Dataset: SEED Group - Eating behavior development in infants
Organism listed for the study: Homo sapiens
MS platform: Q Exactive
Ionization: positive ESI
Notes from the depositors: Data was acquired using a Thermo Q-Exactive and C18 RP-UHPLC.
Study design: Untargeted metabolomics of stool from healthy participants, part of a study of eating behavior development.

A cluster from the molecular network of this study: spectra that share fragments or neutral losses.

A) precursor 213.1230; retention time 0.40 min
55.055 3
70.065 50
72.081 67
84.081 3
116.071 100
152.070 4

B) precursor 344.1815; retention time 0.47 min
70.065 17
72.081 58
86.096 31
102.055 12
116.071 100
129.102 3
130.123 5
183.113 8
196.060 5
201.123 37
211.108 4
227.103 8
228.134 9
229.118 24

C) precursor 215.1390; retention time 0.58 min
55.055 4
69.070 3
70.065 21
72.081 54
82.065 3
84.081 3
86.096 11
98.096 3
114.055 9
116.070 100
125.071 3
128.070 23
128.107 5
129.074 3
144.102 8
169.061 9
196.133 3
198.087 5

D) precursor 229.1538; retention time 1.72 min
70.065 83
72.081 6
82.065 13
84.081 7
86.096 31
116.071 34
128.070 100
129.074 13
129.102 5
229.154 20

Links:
C - A: 2.016 (+H2)
D - C: 14.015 (+CH2)
B - A: 131.059 (+C5H9NO3)

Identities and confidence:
C: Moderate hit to Valylproline, CC(C)C(N)C(=O)N1CCCC1C(=O)O; C10H18N2O3 as [M+H]+. The formula is firmer than the structure.
A: Fragment formulas: 152.070 C8H10NO2+, 116.071 C5H10NO2+, 72.081 C4H10N+, 70.065 C4H8N+. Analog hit: Valylproline | CC(C)C(N)C(=O)N1CCCC1C(=O)O | [M+H]+ | delta -2.0157 | -H2. (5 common, 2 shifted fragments) That gives C10H16N2O3 ([M+H]+). Suggests two fewer hydrogens (one more ring or double bond).
D: C11H21N2O3+; most likely C11H20N2O3 as [M+H]+. No structure assigned.
B: C15H26N3O6+; most likely C15H25N3O6 as [M+H]+. No structure assigned.
